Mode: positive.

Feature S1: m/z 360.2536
peak 67.055 I=19 C5H7+
peak 79.055 I=22 C6H7+
peak 81.071 I=38 C6H9+
peak 93.070 I=49 C7H9+
peak 95.086 I=19 C7H11+
peak 96.045 I=33 C5H6NO+
peak 105.070 I=28 C8H9+
peak 107.086 I=31 C8H11+
peak 119.086 I=26 C9H11+
peak 121.101 I=21 C9H13+
peak 122.060 I=37 C7H8NO+
peak 123.068 I=21 C7H9NO+•
peak 133.101 I=35 C10H13+
peak 140.071 I=100 C7H10NO2+
peak 154.087 I=20 C8H12NO2+
peak 161.132 I=23 C12H17+
peak 176.107 I=22 C11H14NO+
peak 194.118 I=23 C11H16NO2+
peak 284.201 I=25 C19H26NO+
peak 302.211 I=42 C19H28NO2+
peak 342.243 I=91 C22H32NO2+
peak 360.254 I=60 precursor
Call: Ion C22H34NO3+, likely [M+H]+ of C22H33NO3; structure open. Energy setting: 27.5.

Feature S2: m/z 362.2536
peak 55.055 I=28 C4H7+
peak 57.034 I=37 C3H5O+
peak 67.055 I=66 C5H7+
peak 69.071 I=100 C5H9+
peak 71.050 I=30 C4H7O+
peak 79.055 I=57 C6H7+
peak 81.034 I=31 C5H5O+
peak 81.071 I=68 C6H9+
peak 91.055 I=54 C7H7+
peak 93.070 I=65 C7H9+
peak 95.086 I=39 C7H11+
peak 97.065 I=65 C6H9O+
peak 105.070 I=34 C8H9+
peak 107.086 I=30 C8H11+
peak 109.065 I=29 C7H9O+
peak 109.102 I=31 C8H13+
peak 121.102 I=39 C9H13+
peak 137.096 I=31 C9H13O+
peak 195.138 I=34 C12H19O2+
peak 223.133 I=32
peak 273.185 I=46 C18H25O2+
peak 291.195 I=79 C18H27O3+
Call: Ion C18H36NO6+, likely [M+NH4]+ of C18H32O6; structure open. Energy setting: 27.5.
Chance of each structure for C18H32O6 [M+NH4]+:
delta14-9-PhytoF, CCC(O)C=CC(O)C1CC(O)C(CCCCCCCC(=O)O)O1, p=5%
delta10-13-PhytoF, CCC1OC(C(O)C=CC(O)CCCCCCCC(=O)O)CC1O, p=4%
delta14-10-PhytoF, CCC(O)C=CC1OC(C(O)CCCCCCCC(=O)O)CC1O, p=4%
FA 18:2+4O, CCC(O)C1CC(O)C(C=CC(O)CCCCCCCC(=O)O)O1, p=3%
none of these, p=84%

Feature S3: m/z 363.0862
peak 189.070 I=4 C15H9+
peak 217.064 I=3 C16H9O+
peak 245.060 I=4 C17H9O2+
peak 246.067 I=5 C17H10O2+•
peak 247.075 I=7 C17H11O2+
peak 261.054 I=12 C17H9O3+
peak 262.062 I=5 C17H10O3+•
peak 273.054 I=3
peak 275.070 I=17 C18H11O3+
peak 289.049 I=7
peak 289.086 I=4 C19H13O3+
peak 290.057 I=22 C18H10O4+•
peak 301.050 I=2
peak 303.065 I=46 C19H11O4+
peak 304.070 I=6
peak 305.080 I=4
peak 318.052 I=22 C19H10O5+•
peak 319.059 I=7
peak 331.060 I=12 C20H11O5+
peak 333.075 I=12 C20H13O5+
peak 348.062 I=19 C20H12O6+•
peak 363.086 I=100 precursor
Call: Composition C21H15O6+; not identified further. Energy setting: 27.5.

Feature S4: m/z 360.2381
peak 55.055 I=18 C4H7+
peak 57.034 I=17 C3H5O+
peak 59.050 I=61 C3H7O+
peak 67.055 I=60 C5H7+
peak 71.050 I=25 C4H7O+
peak 79.055 I=27 C6H7+
peak 81.034 I=28 C5H5O+
peak 81.071 I=25 C6H9+
peak 83.050 I=22 C5H7O+
peak 91.055 I=16 C7H7+
peak 93.070 I=40 C7H9+
peak 95.050 I=11 C6H7O+
peak 95.086 I=100 C7H11+
peak 105.070 I=12 C8H9+
peak 107.086 I=12 C8H11+
peak 109.102 I=10 C8H13+
peak 121.102 I=16 C9H13+
peak 123.081 I=32 C8H11O+
peak 131.086 I=9 C10H11+
peak 139.112 I=9 C9H15O+
peak 173.118 I=8 C9H17O3+
peak 272.201 I=12
Call: Ion C18H34NO6+, likely [M+NH4]+ of C18H30O6; structure open. Energy setting: 27.5.

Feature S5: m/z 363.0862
peak 189.070 I=3 C15H9+
peak 217.065 I=3 C16H9O+
peak 245.060 I=4 C17H9O2+
peak 246.067 I=5 C17H10O2+•
peak 247.075 I=7 C17H11O2+
peak 261.055 I=12 C17H9O3+
peak 262.062 I=5 C17H10O3+•
peak 273.055 I=2
peak 274.062 I=2
peak 275.070 I=13 C18H11O3+
peak 289.049 I=6
peak 289.086 I=4 C19H13O3+
peak 290.057 I=20 C18H10O4+•
peak 303.065 I=43 C19H11O4+
peak 304.070 I=5
peak 305.080 I=3
peak 318.052 I=17 C19H10O5+•
peak 319.059 I=5
peak 331.060 I=10 C20H11O5+
peak 333.075 I=10 C20H13O5+
peak 348.062 I=16 C20H12O6+•
peak 363.085 I=100 precursor
Call: Composition C21H15O6+; not identified further. Energy setting: 27.5.

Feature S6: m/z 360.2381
peak 55.055 I=46 C4H7+
peak 59.050 I=38 C3H7O+
peak 67.055 I=73 C5H7+
peak 69.071 I=100 C5H9+
peak 71.050 I=54 C4H7O+
peak 79.055 I=65 C6H7+
peak 81.034 I=20 C5H5O+
peak 81.070 I=59 C6H9+
peak 83.086 I=42 C6H11+
peak 91.055 I=36 C7H7+
peak 93.070 I=45 C7H9+
peak 95.049 I=25 C6H7O+
peak 95.086 I=27 C7H11+
peak 97.065 I=53 C6H9O+
peak 97.102 I=40 C7H13+
peak 105.070 I=23 C8H9+
peak 107.086 I=38 C8H11+
peak 109.065 I=20 C7H9O+
peak 121.101 I=25 C9H13+
peak 125.096 I=32 C8H13O+
peak 173.118 I=16 C9H17O3+
peak 272.201 I=57
Call: Ion C18H34NO6+, likely [M+NH4]+ of C18H30O6; structure open. Energy setting: 27.5.

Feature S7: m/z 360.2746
peak 67.055 I=22 C5H7+
peak 69.071 I=12 C5H9+
peak 71.050 I=28 C4H7O+
peak 79.055 I=21 C6H7+
peak 81.071 I=20 C6H9+
peak 91.055 I=14 C7H7+
peak 93.070 I=20 C7H9+
peak 95.086 I=10 C7H11+
peak 105.070 I=12 C8H9+
peak 107.086 I=15 C8H11+
peak 109.102 I=12 C8H13+
peak 118.065 I=18
peak 121.101 I=15 C9H13+
peak 132.081 I=12
peak 146.096 I=12
peak 173.118 I=11 C9H17O3+
peak 227.164 I=14 C13H23O3+
peak 235.169 I=11
peak 244.206 I=11 C17H26N+
peak 272.201 I=100 C18H26NO+
peak 275.200 I=18 C18H27O2+
peak 290.211 I=44 C18H28NO2+
Call: Composition C19H38NO5+; not identified further. Energy setting: 27.5.

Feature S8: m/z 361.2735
peak 55.019 I=23 C3H3O+
peak 55.055 I=20 C4H7+
peak 67.055 I=56 C5H7+
peak 69.071 I=23 C5H9+
peak 79.055 I=45 C6H7+
peak 81.071 I=100 C6H9+
peak 91.055 I=41 C7H7+
peak 93.070 I=40 C7H9+
peak 95.050 I=31 C6H7O+
peak 95.086 I=59 C7H11+
peak 105.070 I=39 C8H9+
peak 107.049 I=39 C7H7O+
peak 107.086 I=28 C8H11+
peak 117.070 I=30 C9H9+
peak 119.086 I=33 C9H11+
peak 123.117 I=23 C9H15+
peak 129.018 I=25
peak 131.086 I=38 C10H11+
peak 145.101 I=36 C11H13+
peak 159.117 I=24 C12H15+
peak 233.154 I=40 C15H21O2+
peak 343.263 I=57 C23H35O2+
Call: Composition C23H37O3+; not identified further. Energy setting: 27.5.
Chance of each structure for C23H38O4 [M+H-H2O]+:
C=CC(O)(CC=CC1CCC(=O)C1CCCCCCC(=O)CO)CCCC, p=12%
CCCCC(O)(CC=CC1CCC(=O)C1CCCCCCC(=O)O)C1CC1, p=8%
CCCC1(C(O)CC=CC2CCC(=O)C2CCCCCCC(=O)O)CCC1 (in silico), p=7%
Meteneprost, C=C1CC(O)C(C=CC(O)C(C)(C)CCCC)C1CC=CCCCC(=O)O, p=6%
CC1(C(O)C=CC2C(O)CC(=O)C2CCCCCCCO)CC2(CCC2)C1, p=3%
none of these, p=64%

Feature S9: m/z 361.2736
peak 55.055 I=14 C4H7+
peak 67.055 I=32 C5H7+
peak 69.071 I=11 C5H9+
peak 79.055 I=37 C6H7+
peak 81.071 I=100 C6H9+
peak 91.055 I=16 C7H7+
peak 93.070 I=20 C7H9+
peak 95.050 I=28 C6H7O+
peak 95.086 I=19 C7H11+
peak 105.070 I=8 C8H9+
peak 107.086 I=10 C8H11+
peak 109.065 I=53 C7H9O+
peak 109.102 I=21 C8H13+
peak 119.086 I=12 C9H11+
peak 129.018 I=18
peak 133.101 I=7 C10H13+
peak 137.096 I=45 C9H13O+
peak 145.101 I=9 C11H13+
peak 159.117 I=8 C12H15+
peak 185.081 I=9
peak 343.262 I=19
peak 361.273 I=25 precursor
Call: Composition C23H37O3+; not identified further. Energy setting: 27.5.

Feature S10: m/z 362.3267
peak 56.050 I=5 C3H6N+
peak 57.071 I=5 C4H9+
peak 58.066 I=7 C3H8N+
peak 60.045 I=2 C2H6NO+
peak 71.086 I=2 C5H11+
peak 72.082 I=4 C4H10N+
peak 74.061 I=5 C3H8NO+
peak 86.061 I=5 C4H8NO+
peak 88.076 I=35 C4H10NO+
peak 104.071 I=4 C4H10NO2+
peak 132.102 I=9 C6H14NO2+
peak 162.112 I=2 C7H16NO3+
peak 166.108 I=2 C6H16NO4+
peak 270.279 I=28 C17H36NO+
peak 303.065 I=2
peak 314.305 I=9 C19H40NO2+
peak 362.326 I=100 precursor
Call: Composition C20H44NO4+; not identified further. Likely class: Organonitrogen compounds. Energy setting: 27.5.
Chance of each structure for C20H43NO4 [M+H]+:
3-[2,3-dihydroxypropyl(tetradecyl)amino]propane-1,2-diol, CCCCCCCCCCCCCCN(CC(O)CO)CC(O)CO, p=23%
none of these, p=77%

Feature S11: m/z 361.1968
peak 74.024 I=17 C2H4NO2+
peak 81.034 I=8 C5H5O+
peak 87.056 I=26 C3H7N2O+
peak 88.040 I=6 C3H6NO2+
peak 116.034 I=7 C4H6NO3+
peak 133.061 I=100 C4H9N2O3+
peak 193.122 I=6 C12H17O2+
peak 211.133 I=13 C12H19O3+
peak 254.138 I=5 C13H20NO4+
Call: Ion C16H29N2O7+, likely [M+H]+ of C16H28N2O7; structure open. Likely class: Carboxylic acids and derivatives. Energy setting: 27.5.

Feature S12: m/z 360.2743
peak 55.055 I=36 C4H7+
peak 67.055 I=98 C5H7+
peak 69.071 I=25 C5H9+
peak 79.055 I=26 C6H7+
peak 81.071 I=39 C6H9+
peak 83.086 I=17 C6H11+
peak 91.055 I=20 C7H7+
peak 93.070 I=22 C7H9+
peak 95.086 I=26 C7H11+
peak 97.102 I=34 C7H13+
peak 105.070 I=18 C8H9+
peak 107.086 I=49 C8H11+
peak 109.102 I=96 C8H13+
peak 119.086 I=16 C9H11+
peak 125.096 I=35 C8H13O+
peak 145.101 I=13 C11H13+
peak 155.107 I=32 C9H15O2+
peak 173.117 I=100 C9H17O3+
peak 187.133 I=91 C10H19O3+
peak 203.128 I=35 C10H19O4+
peak 275.201 I=44 C18H27O2+
peak 307.226 I=14
Call: Ion C19H38NO5+, likely [M+NH4]+ of C19H34O5; structure open. Likely class: Fatty Acyls. Energy setting: 27.5.

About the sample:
Source given for the study: Rostellularia procumbens
Mass spectrometer: Q Exactive
Data set: Reference metabolome of Rostellularia procumbens, several tissues, redundant spectra removed
